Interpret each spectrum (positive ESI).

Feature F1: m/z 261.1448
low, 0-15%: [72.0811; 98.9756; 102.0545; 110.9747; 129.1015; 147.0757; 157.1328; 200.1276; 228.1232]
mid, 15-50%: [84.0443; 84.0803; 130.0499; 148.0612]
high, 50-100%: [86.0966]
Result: Tentative: Leu-Glu (C11H20N2O5, [M+H]+), N(C(=O)C(N)CC(C)C)C(CCC(=O)O)C(=O)O, or a close isomer. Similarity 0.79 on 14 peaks. RT = 0.5 min.
Peaks: m/z 148.0612 C5H10NO4+; m/z 147.0757 C5H11N2O3+; m/z 130.0499 C5H8NO3+; m/z 129.1015 C6H13N2O+; m/z 102.0545 C4H8NO2+; m/z 86.0966 C5H12N+; m/z 84.0803 C5H10N+; m/z 84.0443 C4H6NO+; m/z 72.0811 C4H10N+

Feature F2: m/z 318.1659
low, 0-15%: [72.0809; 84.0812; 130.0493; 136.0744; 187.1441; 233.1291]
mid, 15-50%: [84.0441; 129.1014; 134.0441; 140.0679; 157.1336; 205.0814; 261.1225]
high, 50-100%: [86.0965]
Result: C13H24N3O6+; most likely C13H23N3O6 as [M+H]+. No structure assigned. RT = 0.5 min.
Structure candidates for C13H23N3O6 [M+H]+, most likely first: Leu-Ala-Asp, CC(C)CC(N)C(=O)NC(C)C(=O)NC(CC(=O)O)C(=O)O 0.20; Ile-Ala-Asp, CCC(C)C(N)C(=O)NC(C)C(=O)NC(CC(=O)O)C(=O)O 0.05; other 0.75
Peaks: m/z 205.0814 C7H13N2O5+; m/z 187.1441 C9H19N2O2+; m/z 157.1336 C8H17N2O+; m/z 134.0441 C4H8NO4+; m/z 130.0493 C5H8NO3+; m/z 129.1014 C6H13N2O+; m/z 86.0965 C5H12N+; m/z 84.0812 C5H10N+; m/z 84.0441 C4H6NO+; m/z 72.0809 C4H10N+

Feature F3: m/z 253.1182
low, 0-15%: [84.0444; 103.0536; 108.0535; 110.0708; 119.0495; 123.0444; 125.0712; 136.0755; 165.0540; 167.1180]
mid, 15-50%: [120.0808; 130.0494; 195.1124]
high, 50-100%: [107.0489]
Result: C12H17N2O4+; most likely C12H16N2O4 as [M+H]+. No structure assigned. RT = 0.5 min.
Peaks: m/z 195.1124 C10H15N2O2+ (C2H2O2 lost); m/z 167.1180 C9H15N2O+ (C3H2O3 lost); m/z 165.0540 C9H9O3+ (C3H8N2O lost); m/z 136.0755 C8H10NO+; m/z 130.0494 C5H8NO3+; m/z 125.0712 C6H9N2O+; m/z 123.0444 C7H7O2+; m/z 120.0808 C8H10N+; m/z 107.0489 C7H7O+; m/z 103.0536 C8H7+; m/z 84.0444 C4H6NO+

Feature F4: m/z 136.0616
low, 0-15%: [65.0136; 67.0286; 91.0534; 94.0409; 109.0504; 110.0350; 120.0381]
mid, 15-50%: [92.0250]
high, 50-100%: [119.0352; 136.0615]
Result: The ion is C5H6N5+. Class: Imidazopyrimidines. Possibly formed in the source. RT = 0.3 min.
Peaks: m/z 136.0615 C5H6N5+ precursor; m/z 119.0352 C5H3N4+ (NH3 lost); m/z 109.0504 C4H5N4+ (HCN lost); m/z 92.0250 C4H2N3+ (CH4N2 lost)

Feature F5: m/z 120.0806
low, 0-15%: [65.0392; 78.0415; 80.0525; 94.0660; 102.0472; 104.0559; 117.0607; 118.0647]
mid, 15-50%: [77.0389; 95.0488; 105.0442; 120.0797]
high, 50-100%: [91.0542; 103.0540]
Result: The ion is C8H10N+. RT = 0.6 min.
Peaks: m/z 120.0797 C8H10N+ precursor; m/z 103.0540 C8H7+ (NH3 lost); m/z 91.0542 C7H7+ (CH3N lost); m/z 77.0389 C6H5+ (C2H5N lost)

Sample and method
Source given for the study: food metagenome
Instrument: maXis
Preparation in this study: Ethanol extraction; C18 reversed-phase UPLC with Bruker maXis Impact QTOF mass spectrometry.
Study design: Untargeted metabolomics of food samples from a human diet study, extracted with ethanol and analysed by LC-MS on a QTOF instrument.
Extract: ethanol
Material: food
Method: C18 RP-UPLC, Bruker maXis Impact QTOF
Study: ONR - Human Diet - QTOF
Keywords: food
Repository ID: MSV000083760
